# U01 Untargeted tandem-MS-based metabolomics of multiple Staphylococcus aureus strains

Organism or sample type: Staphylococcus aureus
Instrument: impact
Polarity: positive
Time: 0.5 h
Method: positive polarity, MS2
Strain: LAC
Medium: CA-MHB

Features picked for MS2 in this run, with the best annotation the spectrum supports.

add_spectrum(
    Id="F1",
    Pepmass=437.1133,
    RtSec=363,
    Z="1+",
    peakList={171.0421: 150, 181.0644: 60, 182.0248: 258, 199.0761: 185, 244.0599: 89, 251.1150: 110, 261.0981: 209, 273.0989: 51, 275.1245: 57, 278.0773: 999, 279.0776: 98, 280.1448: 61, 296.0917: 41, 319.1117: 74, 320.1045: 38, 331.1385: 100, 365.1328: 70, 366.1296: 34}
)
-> Composition C21H22N2NaO5S+; not identified further.
Peak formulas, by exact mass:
  261.0981 = C15H14N2NaO+ (C6H8O4S lost)
  331.1385 = C19H20N2NaO2+ (C2H2O3S lost)

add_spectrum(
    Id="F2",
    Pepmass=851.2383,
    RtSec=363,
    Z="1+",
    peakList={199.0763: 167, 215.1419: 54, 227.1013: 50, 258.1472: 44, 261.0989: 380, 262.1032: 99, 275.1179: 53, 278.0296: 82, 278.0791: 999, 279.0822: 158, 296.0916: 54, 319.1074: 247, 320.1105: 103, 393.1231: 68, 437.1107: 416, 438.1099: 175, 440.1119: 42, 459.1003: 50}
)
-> Composition C42H44N4NaO10S2+; not identified further. Likely class: Carboxylic acids and derivatives.
Possible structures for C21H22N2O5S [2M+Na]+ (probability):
  0.30 nafcillin, CCOc1ccc2ccccc2c1C(O)=NC1C(=O)N2C1SC(C)(C)C2C(=O)O
  0.23 CCOc1ccc2ccccc2c1NC(=O)C1C(=O)N2C1SC(C)(C)C2C(=O)O
  0.47 something else
Peak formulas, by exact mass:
  215.1419 = C15H19O+

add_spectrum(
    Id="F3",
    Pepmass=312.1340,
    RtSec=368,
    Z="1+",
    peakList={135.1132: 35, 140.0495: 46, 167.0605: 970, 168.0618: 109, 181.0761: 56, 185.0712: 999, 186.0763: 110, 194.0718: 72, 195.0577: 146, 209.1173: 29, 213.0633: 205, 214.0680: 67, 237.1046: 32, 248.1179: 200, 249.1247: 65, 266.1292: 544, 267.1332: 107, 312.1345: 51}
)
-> Composition C17H18N3O3+; not identified further.
Peak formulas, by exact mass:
  140.0495 = C10H6N+ (C7H12N2O3 lost)
  167.0605 = C11H7N2+ (C6H11NO3 lost)
  181.0761 = C12H9N2+ (C5H9NO3 lost)
  185.0712 = C11H9N2O+ (C6H9NO2 lost)
  213.0633 = C12H9N2O2+ (C5H9NO lost)
  248.1179 = C16H14N3+ (CH2O2 + H2O lost)
  266.1292 = C16H16N3O+ (CH2O2 lost)
  312.1345 = precursor

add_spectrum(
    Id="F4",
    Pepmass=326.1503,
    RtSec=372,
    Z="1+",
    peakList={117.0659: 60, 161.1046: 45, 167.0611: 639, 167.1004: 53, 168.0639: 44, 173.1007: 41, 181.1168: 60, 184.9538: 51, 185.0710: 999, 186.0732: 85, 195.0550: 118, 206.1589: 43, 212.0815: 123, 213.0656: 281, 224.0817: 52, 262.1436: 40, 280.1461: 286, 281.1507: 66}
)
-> Likely formula C18H19N3O3 ([M+H]+, ion C18H20N3O3+).
Possible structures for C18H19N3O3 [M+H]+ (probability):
  0.12 CCC(C)C(NC(=O)c1cc2c(cn1)[nH]c1ccccc12)C(=O)O
  0.09 CCC(C)C(NC(=O)c1nccc2c1[nH]c1ccccc12)C(=O)O (in silico)
  0.05 CC(C)CC(NC(=O)c1cc2c(cn1)[nH]c1ccccc12)C(=O)O
  0.74 something else
Peak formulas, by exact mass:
  117.0659 = C4H9N2O2+
  185.0710 = C11H9N2O+ (C7H11NO2 lost)
  195.0550 = C12H7N2O+ (C6H13NO2 lost)
  212.0815 = C12H10N3O+ (C6H10O2 lost)
  213.0656 = C12H9N2O2+ (C6H11NO lost)
  224.0817 = C13H10N3O+ (C5H10O2 lost)

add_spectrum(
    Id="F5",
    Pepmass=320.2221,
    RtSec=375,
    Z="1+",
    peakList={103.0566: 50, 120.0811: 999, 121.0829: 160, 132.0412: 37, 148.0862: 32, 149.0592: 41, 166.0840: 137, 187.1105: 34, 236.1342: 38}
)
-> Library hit: Phe-C10:0; C19H29NO3; [M+H]+; CCCCCCCCCC(=O)NC(Cc1ccccc1)C(=O)O.
Peak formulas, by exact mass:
  120.0811 = C8H10N+ phenylalanine immonium
  149.0592 = C9H9O2+ from *C(Cc1ccccc1)C(=O)O
  166.0840 = C9H12NO2+ from *NC(Cc1ccccc1)C(=O)O
